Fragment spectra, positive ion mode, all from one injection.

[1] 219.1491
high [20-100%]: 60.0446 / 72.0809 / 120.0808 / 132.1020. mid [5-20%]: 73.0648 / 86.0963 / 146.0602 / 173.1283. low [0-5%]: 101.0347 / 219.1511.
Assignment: Composition C13H19N2O+; not identified further. Confidence 1.00. Elutes at 579 s.
Assigned peaks: 219.1511: precursor; 146.0602: C9H8NO+ (C4H11N lost); 120.0808: C8H10N+ (C5H9NO lost); 86.0963: C5H12N+; 73.0648: C4H9O+; 72.0809: C4H10N+; 60.0446: C2H6NO+

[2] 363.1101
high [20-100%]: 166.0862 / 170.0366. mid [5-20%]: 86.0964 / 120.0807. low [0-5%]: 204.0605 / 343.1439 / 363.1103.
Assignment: Likely formula C18H19ClN2O4 ([M+H]+, ion C18H20ClN2O4+). Likely class: Carboxylic acids and derivatives. Confidence 0.98. Elutes at 586 s.
Chance of each structure for C18H19ClN2O4 [M+H]+: 0.25 NC(Cc1ccc(O)c(Cl)c1)C(=O)NC(Cc1ccccc1)C(=O)O (in silico); 0.75 none of these
Assigned peaks: 363.1103: precursor; 170.0366: C8H9ClNO+; 166.0862: C9H12NO2+; 120.0807: C8H10N+; 86.0964: C5H12N+

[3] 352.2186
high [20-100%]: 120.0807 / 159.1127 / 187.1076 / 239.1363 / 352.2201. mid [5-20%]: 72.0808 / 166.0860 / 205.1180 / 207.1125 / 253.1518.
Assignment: Likely formula C16H31N3O4 ([M+Na]+, ion C16H31N3NaO4+). Confidence 0.92. Elutes at 563 s.
Assigned peaks: 352.2201: precursor; 253.1518: C11H22N2NaO3+ (C5H9NO lost); 239.1363: C10H20N2NaO3+; 205.1180: C8H17N2O4+; 187.1076: C8H15N2O3+; 166.0860: C9H12NO2+; 159.1127: C7H15N2O2+; 120.0807: C8H10N+; 72.0808: C4H10N+

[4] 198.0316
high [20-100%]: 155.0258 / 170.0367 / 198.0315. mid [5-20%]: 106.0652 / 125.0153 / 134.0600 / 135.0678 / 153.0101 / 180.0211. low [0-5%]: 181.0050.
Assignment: Composition C9H9ClNO2+; not identified further. Confidence 1.00. Elutes at 573 s.
Assigned peaks: 198.0315: precursor; 180.0211: C9H7ClNO+ (H2O lost); 170.0367: C8H9ClNO+ (CO lost); 155.0258: C8H8ClO+ (HNCO lost); 153.0101: C8H6ClO+ (CH3NO lost); 135.0678: C8H9NO+•; 134.0600: C8H8NO+ (CHClO lost); 125.0153: C7H6Cl+ (C2H3NO2 lost); 106.0652: C7H8N+ (C2HClO2 lost)

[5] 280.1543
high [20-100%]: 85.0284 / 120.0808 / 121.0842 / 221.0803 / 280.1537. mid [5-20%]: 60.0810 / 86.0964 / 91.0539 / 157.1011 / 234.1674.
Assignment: Composition C15H22NO4+; not identified further. Confidence 0.92. Elutes at 566 s.
Assigned peaks: 280.1537: precursor; 221.0803: C12H13O4+ (C3H9N lost); 157.1011: C12H13+; 120.0808: C8H10N+; 91.0539: C7H7+; 86.0964: C5H12N+; 85.0284: C4H5O2+; 60.0810: C3H10N+

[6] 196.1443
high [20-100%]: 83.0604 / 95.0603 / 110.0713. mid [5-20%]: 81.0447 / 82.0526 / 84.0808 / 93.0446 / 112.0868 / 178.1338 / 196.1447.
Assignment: Likely formula C10H17N3O ([M+H]+, ion C10H18N3O+). Confidence 0.96. Elutes at 567 s.
Chance of each structure for C10H17N3O [M+H]+: 0.25 2-amino-1-(1H-imidazol-5-yl)-4-methylhexan-3-one, CCC(C)C(=O)C(N)Cc1cnc[nH]1; 0.14 2-amino-1-(1H-imidazol-5-yl)heptan-3-one, CCCCC(=O)C(N)Cc1cnc[nH]1; 0.04 2-amino-1-(1H-imidazol-5-yl)-4,4-dimethylpentan-3-one, CC(C)(C)C(=O)C(N)Cc1cnc[nH]1; 0.03 N-[2-(1H-imidazol-4-yl)ethyl]-3-methylbutanamide, CC(C)CC(=O)NCCc1c[nH]cn1; 0.54 none of these
Assigned peaks: 196.1447: precursor; 178.1338: C10H16N3+ (H2O lost); 112.0868: C5H10N3+ (C5H8O lost); 110.0713: C5H8N3+ (C5H10O lost); 95.0603: C5H7N2+; 93.0446: C5H5N2+; 84.0808: C5H10N+; 83.0604: C4H7N2+; 81.0447: C4H5N2+

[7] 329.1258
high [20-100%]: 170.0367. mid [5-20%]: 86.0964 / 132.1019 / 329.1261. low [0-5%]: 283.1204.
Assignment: Likely formula C15H21ClN2O4 ([M+H]+, ion C15H22ClN2O4+). Likely class: Carboxylic acids and derivatives. Confidence 0.99. Elutes at 568 s.
Chance of each structure for C15H21ClN2O4 [M+H]+: 0.06 CC(C)CC(NC(=O)C(N)Cc1ccc(O)c(Cl)c1)C(=O)O (in silico); 0.05 CCC(C)C(NC(=O)C(N)Cc1ccc(O)c(Cl)c1)C(=O)O (in silico); 0.89 none of these
Assigned peaks: 329.1261: precursor; 170.0367: C8H9ClNO+; 132.1019: C6H14NO2+; 86.0964: C5H12N+

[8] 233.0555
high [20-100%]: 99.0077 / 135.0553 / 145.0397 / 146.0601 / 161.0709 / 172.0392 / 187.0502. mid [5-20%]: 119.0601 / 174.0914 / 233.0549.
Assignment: Composition C11H9N2O4+; not identified further. Confidence 0.99. Elutes at 590 s.
Assigned peaks: 233.0549: precursor; 187.0502: C10H7N2O2+ (CH2O2 lost); 172.0392: C10H6NO2+ (CH3NO2 lost); 161.0709: C9H9N2O+ (C2O3 lost); 146.0601: C9H8NO+ (C2HNO3 lost); 145.0397: C8H5N2O+ (C3H4O3 lost); 135.0553: C7H7N2O+ (C4H2O3 lost); 119.0601: C7H7N2+; 99.0077: C4H3O3+

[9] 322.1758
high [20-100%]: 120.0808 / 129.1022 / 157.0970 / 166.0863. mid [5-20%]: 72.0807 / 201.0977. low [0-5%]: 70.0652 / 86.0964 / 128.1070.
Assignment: Likely formula C16H23N3O4 ([M+H]+, ion C16H24N3O4+). Confidence 0.99. Elutes at 567 s.
Assigned peaks: 166.0863: C9H12NO2+; 157.0970: C7H13N2O2+; 129.1022: C6H13N2O+; 120.0808: C8H10N+; 86.0964: C5H12N+; 72.0807: C4H10N+

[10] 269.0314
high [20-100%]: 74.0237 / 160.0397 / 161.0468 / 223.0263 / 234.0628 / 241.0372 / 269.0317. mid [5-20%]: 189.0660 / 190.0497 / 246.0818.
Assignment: Composition C11H10ClN2O4+; not identified further. Confidence 0.99. Elutes at 585 s.
Assigned peaks: 269.0317: precursor; 241.0372: C10H10ClN2O3+ (CO lost); 234.0628: C11H10N2O4+•; 223.0263: C10H8ClN2O2+ (CH2O2 lost); 190.0497: C10H8NO3+ (CH2ClNO lost); 189.0660: C10H9N2O2+ (CHClO2 lost); 160.0397: C9H6NO2+; 74.0237: C2H4NO2+

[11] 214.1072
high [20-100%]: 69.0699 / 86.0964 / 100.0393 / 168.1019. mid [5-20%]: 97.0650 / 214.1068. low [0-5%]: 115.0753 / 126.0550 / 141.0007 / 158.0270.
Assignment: Composition C10H16NO4+; not identified further. Likely class: Carboxylic acids and derivatives. Confidence 1.00. Elutes at 594 s.
Assigned peaks: 214.1068: precursor; 168.1019: C9H14NO2+ (CH2O2 lost); 126.0550: C6H8NO2+ (C4H8O2 lost); 100.0393: C4H6NO2+; 97.0650: C6H9O+; 86.0964: C5H12N+; 69.0699: C5H9+

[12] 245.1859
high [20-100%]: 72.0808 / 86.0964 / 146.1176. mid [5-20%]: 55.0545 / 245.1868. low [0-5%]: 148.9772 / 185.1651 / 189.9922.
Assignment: Likely formula C12H24N2O3 ([M+H]+, ion C12H25N2O3+). Likely class: Carboxylic acids and derivatives. Confidence 0.99. Elutes at 598 s.
Assigned peaks: 245.1868: precursor; 146.1176: C7H16NO2+ (C5H9NO lost); 86.0964: C5H12N+; 72.0808: C4H10N+; 55.0545: C4H7+

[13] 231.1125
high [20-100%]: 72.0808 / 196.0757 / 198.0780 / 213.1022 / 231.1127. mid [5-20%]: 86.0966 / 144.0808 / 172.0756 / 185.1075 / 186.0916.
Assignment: Composition C13H15N2O2+; not identified further. Confidence 1.00. Elutes at 575 s.
Assigned peaks: 231.1127: precursor; 213.1022: C13H13N2O+ (H2O lost); 198.0780: C12H10N2O+•; 196.0757: C13H10NO+ (H2O + NH3 lost); 186.0916: C12H12NO+ (CH3NO lost); 185.1075: C12H13N2+ (CH2O2 lost); 172.0756: C11H10NO+ (C2H5NO lost); 144.0808: C10H10N+ (C3H5NO2 lost); 72.0808: C4H10N+

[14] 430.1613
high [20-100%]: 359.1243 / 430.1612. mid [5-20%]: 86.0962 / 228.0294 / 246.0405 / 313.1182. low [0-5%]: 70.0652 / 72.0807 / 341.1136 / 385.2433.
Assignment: Likely formula C16H29N3O7S ([M+Na]+, ion C16H29N3NaO7S+). Likely class: Polypeptides. Another ion of the same compound would help confirm this. Confidence 0.93. Elutes at 562 s.
Assigned peaks: 430.1612: precursor; 359.1243: C13H24N2NaO6S+ (C3H5NO lost); 341.1136: C13H22N2NaO5S+ (C3H7NO2 lost); 313.1182: C12H22N2NaO4S+; 246.0405: C7H13NNaO5S+; 86.0962: C5H12N+; 72.0807: C4H10N+; 70.0652: C4H8N+

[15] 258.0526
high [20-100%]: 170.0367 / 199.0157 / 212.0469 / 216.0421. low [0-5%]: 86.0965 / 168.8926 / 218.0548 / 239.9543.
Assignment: Likely formula C11H12ClNO4 ([M+H]+, ion C11H13ClNO4+). Likely class: Carboxylic acids and derivatives. Confidence 0.94. Elutes at 582 s.
Chance of each structure for C11H12ClNO4 [M+H]+: 0.21 2-acetamido-3-(3-chloro-4-hydroxyphenyl)propanoic acid, CC(=O)NC(Cc1ccc(O)c(Cl)c1)C(=O)O (in silico); 0.79 none of these
Assigned peaks: 216.0421: C9H11ClNO3+ (C2H2O lost); 212.0469: C10H11ClNO2+ (CH2O2 lost); 199.0157: C9H8ClO3+ (C2H5NO lost); 170.0367: C8H9ClNO+ (C3H4O3 lost)

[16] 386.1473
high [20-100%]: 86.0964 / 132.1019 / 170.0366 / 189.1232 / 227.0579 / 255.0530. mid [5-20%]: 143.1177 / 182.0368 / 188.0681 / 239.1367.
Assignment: Likely formula C17H24ClN3O5 ([M+H]+, ion C17H25ClN3O5+). Likely class: Carboxylic acids and derivatives. Confidence 0.98. Elutes at 590 s.
Chance of each structure for C17H24ClN3O5 [M+H]+: 0.18 CC(C)CC(NC(=O)CNC(=O)C(N)Cc1ccc(O)c(Cl)c1)C(=O)O (in silico); 0.05 CCC(C)C(NC(=O)CNC(=O)C(N)Cc1ccc(O)c(Cl)c1)C(=O)O (in silico); 0.77 none of these
Assigned peaks: 255.0530: C11H12ClN2O3+; 227.0579: C10H12ClN2O2+; 189.1232: C8H17N2O3+; 182.0368: C9H9ClNO+; 170.0366: C8H9ClNO+; 143.1177: C7H15N2O+; 132.1019: C6H14NO2+; 86.0964: C5H12N+

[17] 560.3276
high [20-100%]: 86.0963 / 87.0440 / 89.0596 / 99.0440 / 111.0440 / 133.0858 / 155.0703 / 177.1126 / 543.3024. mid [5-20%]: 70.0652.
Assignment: Composition C24H50NO13+; not identified further. Confidence 0.99. Elutes at 578 s.
Assigned peaks: 543.3024: C24H47O13+ (NH3 lost); 177.1126: C8H17O4+; 155.0703: C8H11O3+; 133.0858: C6H13O3+; 111.0440: C6H7O2+; 99.0440: C5H7O2+; 89.0596: C4H9O2+; 87.0440: C4H7O2+

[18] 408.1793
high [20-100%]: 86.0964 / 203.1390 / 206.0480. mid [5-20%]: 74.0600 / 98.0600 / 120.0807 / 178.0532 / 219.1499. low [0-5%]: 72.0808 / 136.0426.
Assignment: Likely formula C16H29N3O7S ([M+H]+, ion C16H30N3O7S+). Likely class: Polypeptides. Confidence 0.98. Elutes at 561 s.
Assigned peaks: 219.1499: C13H19N2O+; 206.0480: C7H12NO4S+; 203.1390: C9H19N2O3+; 178.0532: C6H12NO3S+; 136.0426: C4H10NO2S+; 120.0807: C8H10N+; 98.0600: C5H8NO+; 86.0964: C5H12N+; 74.0600: C3H8NO+; 72.0808: C4H10N+

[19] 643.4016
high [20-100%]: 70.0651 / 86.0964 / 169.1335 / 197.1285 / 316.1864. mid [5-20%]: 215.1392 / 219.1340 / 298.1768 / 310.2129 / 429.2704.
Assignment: Likely formula C30H54N6O9 ([M+H]+, ion C30H55N6O9+). Likely class: Polypeptides. Confidence 0.95. Elutes at 590 s.
Assigned peaks: 429.2704: C20H37N4O6+; 316.1864: C14H26N3O5+; 310.2129: C16H28N3O3+; 298.1768: C14H24N3O4+; 219.1340: C9H19N2O4+; 215.1392: C10H19N2O3+; 197.1285: C10H17N2O2+; 169.1335: C9H17N2O+; 86.0964: C5H12N+; 70.0651: C4H8N+

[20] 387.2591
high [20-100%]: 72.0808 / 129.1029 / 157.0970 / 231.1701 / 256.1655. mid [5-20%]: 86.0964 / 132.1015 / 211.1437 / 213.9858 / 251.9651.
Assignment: Likely formula C18H34N4O5 ([M+H]+, ion C18H35N4O5+). Likely class: Polypeptides. Confidence 0.95. Elutes at 585 s.
Chance of each structure for C18H34N4O5 [M+H]+: 0.08 CCC(C)C(NC(=O)C(NC(=O)C(NC(=O)CN)C(C)C)C(C)C)C(=O)O (in silico); 0.03 CC(C)CC(NC(=O)C(NC(=O)C(NC(=O)CN)C(C)C)C(C)C)C(=O)O (in silico); 0.89 none of these
Assigned peaks: 256.1655: C12H22N3O3+; 231.1701: C11H23N2O3+; 211.1437: C11H19N2O2+; 157.0970: C7H13N2O2+; 132.1015: C6H14NO2+; 129.1029: C6H13N2O+; 86.0964: C5H12N+; 72.0808: C4H10N+

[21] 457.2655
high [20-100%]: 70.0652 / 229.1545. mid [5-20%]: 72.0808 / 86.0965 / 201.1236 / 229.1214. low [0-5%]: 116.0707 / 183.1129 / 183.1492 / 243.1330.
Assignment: Composition C21H37N4O7+; not identified further. Likely class: Polypeptides. Confidence 1.00. Elutes at 564 s.
Assigned peaks: 229.1545: C11H21N2O3+; 229.1214: C15H17O2+; 201.1236: C9H17N2O3+; 86.0965: C5H12N+; 72.0808: C4H10N+; 70.0652: C4H8N+

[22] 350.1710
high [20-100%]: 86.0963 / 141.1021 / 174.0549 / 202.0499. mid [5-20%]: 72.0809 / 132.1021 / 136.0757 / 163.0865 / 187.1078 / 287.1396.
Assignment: Likely formula C17H23N3O5 ([M+H]+, ion C17H24N3O5+). Likely class: Carboxylic acids and derivatives. Confidence 0.98. Elutes at 571 s.
Chance of each structure for C17H23N3O5 [M+H]+: 0.33 CCC(C)C(NC(=O)C(N)CC(=O)c1ccccc1NC=O)C(=O)O; 0.04 CC(C)CC(NC(=O)C(N)CC(=O)c1ccccc1NC=O)C(=O)O (in silico); 0.63 none of these
Assigned peaks: 287.1396: C16H19N2O3+ (CH5NO2 lost); 202.0499: C11H8NO3+; 187.1078: C8H15N2O3+; 174.0549: C10H8NO2+; 163.0865: C9H11N2O+; 141.1021: C7H13N2O+; 136.0757: C8H10NO+; 132.1021: C6H14NO2+; 86.0963: C5H12N+; 72.0809: C4H10N+

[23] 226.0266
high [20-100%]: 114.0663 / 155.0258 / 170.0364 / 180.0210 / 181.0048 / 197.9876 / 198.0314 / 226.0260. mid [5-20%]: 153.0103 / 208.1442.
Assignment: Composition C10H9ClNO3+; not identified further. Confidence 0.95. Elutes at 575 s.
Assigned peaks: 226.0260: precursor; 198.0314: C9H9ClNO2+ (CO lost); 181.0048: C9H6ClO2+ (CH3NO lost); 180.0210: C9H7ClNO+ (CH2O2 lost); 170.0364: C8H9ClNO+ (C2O2 lost); 155.0258: C8H8ClO+ (C2HNO2 lost); 153.0103: C8H6ClO+ (C2H3NO2 lost)

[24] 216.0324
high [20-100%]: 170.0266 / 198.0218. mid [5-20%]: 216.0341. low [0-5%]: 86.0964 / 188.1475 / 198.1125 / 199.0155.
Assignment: Likely formula C8H9NO4S ([M+H]+, ion C8H10NO4S+). Confidence 0.98. Elutes at 562 s.
Chance of each structure for C8H9NO4S [M+H]+: 0.22 4-[(2S)-2-amino-2-carboxyethyl]thiophene-2-carboxylic acid, NC(Cc1csc(C(=O)O)c1)C(=O)O; 0.78 none of these
Assigned peaks: 216.0341: precursor; 198.0218: C8H8NO3S+ (H2O lost); 170.0266: C7H8NO2S+ (CH2O2 lost)

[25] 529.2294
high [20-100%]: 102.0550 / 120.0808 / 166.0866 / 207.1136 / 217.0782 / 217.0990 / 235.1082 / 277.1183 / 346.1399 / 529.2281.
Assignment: Likely formula C26H32N4O8 ([M+H]+, ion C26H33N4O8+). Likely class: Polypeptides. Confidence 0.92. Elutes at 579 s.
Chance of each structure for C26H32N4O8 [M+H]+: 0.07 NC(Cc1ccccc1)C(=O)NC(CO)C(=O)NC(CCC(=O)O)C(=O)NC(Cc1ccccc1)C(=O)O (in silico); 0.04 NC(CCC(=O)O)C(=O)NC(Cc1ccccc1)C(=O)NC(CO)C(=O)NC(Cc1ccccc1)C(=O)O (in silico); 0.03 NC(Cc1ccccc1)C(=O)NC(CCC(=O)O)C(=O)NC(CO)C(=O)NC(Cc1ccccc1)C(=O)O (in silico); 0.86 none of these
Assigned peaks: 529.2281: precursor; 346.1399: C17H20N3O5+; 277.1183: C14H17N2O4+; 235.1082: C12H15N2O3+; 207.1136: C11H15N2O2+; 166.0866: C9H12NO2+; 120.0808: C8H10N+; 102.0550: C4H8NO2+

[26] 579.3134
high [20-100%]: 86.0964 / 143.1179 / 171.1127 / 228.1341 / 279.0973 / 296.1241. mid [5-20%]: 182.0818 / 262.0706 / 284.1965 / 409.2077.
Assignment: Likely formula C27H42N6O8 ([M+H]+, ion C27H43N6O8+). Confidence 1.00. Elutes at 579 s.
Assigned peaks: 409.2077: C19H29N4O6+; 296.1241: C13H18N3O5+; 284.1965: C14H26N3O3+; 279.0973: C13H15N2O5+; 262.0706: C13H12NO5+; 228.1341: C10H18N3O3+; 182.0818: C9H12NO3+; 171.1127: C8H15N2O2+; 143.1179: C7H15N2O+; 86.0964: C5H12N+

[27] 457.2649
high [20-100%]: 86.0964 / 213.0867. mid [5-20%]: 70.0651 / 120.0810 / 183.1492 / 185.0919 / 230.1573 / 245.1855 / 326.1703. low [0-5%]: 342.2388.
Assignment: Likely formula C21H36N4O7 ([M+H]+, ion C21H37N4O7+). Confidence 0.94. Elutes at 591 s.
Assigned peaks: 342.2388: C17H32N3O4+; 326.1703: C15H24N3O5+; 245.1855: C12H25N2O3+; 213.0867: C9H13N2O4+; 185.0919: C8H13N2O3+; 183.1492: C10H19N2O+; 120.0810: C8H10N+; 86.0964: C5H12N+; 70.0651: C4H8N+

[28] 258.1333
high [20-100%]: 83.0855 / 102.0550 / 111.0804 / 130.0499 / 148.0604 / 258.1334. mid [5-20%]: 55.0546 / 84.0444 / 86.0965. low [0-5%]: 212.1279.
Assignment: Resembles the [M+H]+ spectrum of a known compound (CCCC=CC(=O)NC(CCC(=O)O)C(=O)O, m/z 244.1179); the precursor differs by +CH2. So [M+H]+ of C12H19NO5. Most simply one more CH2 (methylated form or homolog), position undetermined. The formula is firmer than the structure. Elutes at 565 s.
Assigned peaks: 258.1334: precursor; 212.1279: C11H18NO3+ (CH2O2 lost); 148.0604: C5H10NO4+; 130.0499: C5H8NO3+; 111.0804: C7H11O+; 102.0550: C4H8NO2+; 86.0965: C5H12N+; 84.0444: C4H6NO+; 83.0855: C6H11+

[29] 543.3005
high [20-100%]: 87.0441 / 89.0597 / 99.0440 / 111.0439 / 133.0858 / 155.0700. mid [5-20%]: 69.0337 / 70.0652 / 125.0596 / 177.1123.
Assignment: Likely formula C24H46O13 ([M+H]+, ion C24H47O13+). Confidence 0.90. Elutes at 577 s.
Chance of each structure for C24H46O13 [M+H]+: 0.09 OCCOCCOCCOCCOCCOC1COC2C(OCCOCCOCCOCCO)COC12 (in silico); 0.04 O=C(O)CCCCC(=O)OCCOCCOCCOCCOCCOCCOCCOCCOCCO; 0.87 none of these
Assigned peaks: 177.1123: C8H17O4+; 155.0700: C8H11O3+; 133.0858: C6H13O3+; 125.0596: C7H9O2+; 111.0439: C6H7O2+; 99.0440: C5H7O2+; 89.0597: C4H9O2+; 87.0441: C4H7O2+; 69.0337: C4H5O+

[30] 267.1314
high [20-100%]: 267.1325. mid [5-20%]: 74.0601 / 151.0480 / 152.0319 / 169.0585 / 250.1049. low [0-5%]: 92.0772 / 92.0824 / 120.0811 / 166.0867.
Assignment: Likely formula C11H20N2O4 ([M+Na]+, ion C11H20N2NaO4+). Likely class: Carboxylic acids and derivatives. Confidence 0.95. Elutes at 589 s.
Chance of each structure for C11H20N2O4 [M+Na]+: 0.11 isocaproylglutamine, CC(C)CCC(=O)NC(CCC(N)=O)C(=O)O; 0.09 hexanoylglutamine, CCCCCC(=O)NC(CCC(N)=O)C(=O)O; 0.80 none of these
Assigned peaks: 267.1325: precursor; 250.1049: C11H17NNaO4+ (NH3 lost); 169.0585: C5H10N2NaO3+ (C6H10O lost); 166.0867: C9H12NO2+; 152.0319: C5H7NNaO3+; 151.0480: C5H8N2NaO2+; 120.0811: C8H10N+; 74.0601: C3H8NO+

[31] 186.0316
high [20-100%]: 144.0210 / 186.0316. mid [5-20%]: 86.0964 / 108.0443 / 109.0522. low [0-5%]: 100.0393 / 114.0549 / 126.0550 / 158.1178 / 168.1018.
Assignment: Likely formula C8H8ClNO2 ([M+H]+, ion C8H9ClNO2+). Confidence 0.95. Elutes at 585 s.
Chance of each structure for C8H8ClNO2 [M+H]+: 0.40 N-(3-chloro-4-hydroxyphenyl)acetamide, CC(=O)Nc1ccc(O)c(Cl)c1; 0.60 none of these
Assigned peaks: 186.0316: precursor; 144.0210: C6H7ClNO+ (C2H2O lost); 126.0550: C6H8NO2+ (C2HCl lost); 114.0549: C5H8NO2+ (C3HCl lost); 109.0522: C6H7NO+•; 108.0443: C6H6NO+ (C2H3ClO lost); 100.0393: C4H6NO2+ (C4H3Cl lost)

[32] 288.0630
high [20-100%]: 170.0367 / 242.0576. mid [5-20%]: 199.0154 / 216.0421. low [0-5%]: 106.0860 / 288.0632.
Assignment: Likely formula C12H14ClNO5 ([M+H]+, ion C12H15ClNO5+). Likely class: Carboxylic acids and derivatives. Confidence 0.98. Elutes at 590 s.
Chance of each structure for C12H14ClNO5 [M+H]+: 0.23 CC(O)C(=O)NC(Cc1ccc(O)c(Cl)c1)C(=O)O (in silico); 0.77 none of these
Assigned peaks: 288.0632: precursor; 242.0576: C11H13ClNO3+ (CH2O2 lost); 216.0421: C9H11ClNO3+ (C3H4O2 lost); 199.0154: C9H8ClO3+ (C3H7NO2 lost); 170.0367: C8H9ClNO+; 106.0860: C4H12NO2+

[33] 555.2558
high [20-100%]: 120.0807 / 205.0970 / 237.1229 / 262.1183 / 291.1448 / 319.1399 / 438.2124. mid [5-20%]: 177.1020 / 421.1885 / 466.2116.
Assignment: Likely formula C27H34N6O7 ([M+H]+, ion C27H35N6O7+). Likely class: Polypeptides. Confidence 1.00. Elutes at 570 s.
Assigned peaks: 466.2116: C27H26N6O2+•; 438.2124: C23H28N5O4+; 319.1399: C15H19N4O4+; 262.1183: C13H16N3O3+; 237.1229: C12H17N2O3+; 205.0970: C11H13N2O2+; 177.1020: C10H13N2O+; 120.0807: C8H10N+

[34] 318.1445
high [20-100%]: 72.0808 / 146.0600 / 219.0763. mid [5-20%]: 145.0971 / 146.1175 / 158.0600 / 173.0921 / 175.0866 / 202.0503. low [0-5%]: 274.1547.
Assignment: Composition C16H20N3O4+; not identified further. Likely class: Carboxylic acids and derivatives. Confidence 1.00. Elutes at 568 s.
Assigned peaks: 274.1547: C15H20N3O2+ (CO2 lost); 219.0763: C11H11N2O3+ (C5H9NO lost); 202.0503: C11H8NO3+; 175.0866: C10H11N2O+; 173.0921: C7H13N2O3+; 158.0600: C10H8NO+; 146.0600: C9H8NO+; 145.0971: C6H13N2O2+; 72.0808: C4H10N+

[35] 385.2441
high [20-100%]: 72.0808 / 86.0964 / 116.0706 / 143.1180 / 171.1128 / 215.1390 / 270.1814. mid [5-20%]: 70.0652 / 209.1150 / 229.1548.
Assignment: Likely formula C18H32N4O5 ([M+H]+, ion C18H33N4O5+). Confidence 0.98. Elutes at 566 s.
Assigned peaks: 270.1814: C13H24N3O3+; 229.1548: C11H21N2O3+; 215.1390: C10H19N2O3+; 209.1150: C10H15N3O2+•; 171.1128: C8H15N2O2+; 143.1180: C7H15N2O+; 116.0706: C5H10NO2+; 86.0964: C5H12N+; 72.0808: C4H10N+; 70.0652: C4H8N+

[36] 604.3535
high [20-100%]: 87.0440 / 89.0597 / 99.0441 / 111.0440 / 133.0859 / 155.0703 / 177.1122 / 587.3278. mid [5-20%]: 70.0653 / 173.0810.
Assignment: Likely formula C26H50O14 ([M+NH4]+, ion C26H54NO14+). Confidence 0.95. Elutes at 589 s.
Assigned peaks: 587.3278: C26H51O14+ (NH3 lost); 177.1122: C8H17O4+; 173.0810: C8H13O4+; 155.0703: C8H11O3+; 133.0859: C6H13O3+; 111.0440: C6H7O2+; 99.0441: C5H7O2+; 89.0597: C4H9O2+; 87.0440: C4H7O2+

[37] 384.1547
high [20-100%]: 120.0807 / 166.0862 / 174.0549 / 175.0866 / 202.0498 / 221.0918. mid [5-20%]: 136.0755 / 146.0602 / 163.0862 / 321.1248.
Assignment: Likely formula C20H21N3O5 ([M+H]+, ion C20H22N3O5+). Likely class: Carboxylic acids and derivatives. Confidence 0.96. Elutes at 595 s.
Chance of each structure for C20H21N3O5 [M+H]+: 0.39 NC(CC(=O)c1ccccc1NC=O)C(=O)NC(Cc1ccccc1)C(=O)O; 0.04 Nc1ccccc1C(=O)CC(NC=O)C(=O)NC(Cc1ccccc1)C(=O)O (in silico); 0.57 none of these
Assigned peaks: 221.0918: C11H13N2O3+; 202.0498: C11H8NO3+; 175.0866: C10H11N2O+; 174.0549: C10H8NO2+; 166.0862: C9H12NO2+; 163.0862: C9H11N2O+; 146.0602: C9H8NO+; 136.0755: C8H10NO+; 120.0807: C8H10N+

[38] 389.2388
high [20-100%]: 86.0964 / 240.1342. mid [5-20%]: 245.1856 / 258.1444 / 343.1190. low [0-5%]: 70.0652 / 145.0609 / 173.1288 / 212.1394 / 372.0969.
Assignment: Likely formula C17H32N4O6 ([M+H]+, ion C17H33N4O6+). Likely class: Polypeptides. Confidence 0.96. Elutes at 570 s.
Assigned peaks: 258.1444: C11H20N3O4+; 245.1856: C12H25N2O3+; 240.1342: C11H18N3O3+; 212.1394: C10H18N3O2+; 86.0964: C5H12N+

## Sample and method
Organism or sample type: Homo sapiens
Run details: material: vaginal fluid; method: LC-MS/MS positive, data-dependent MS2 setting IE1
Title: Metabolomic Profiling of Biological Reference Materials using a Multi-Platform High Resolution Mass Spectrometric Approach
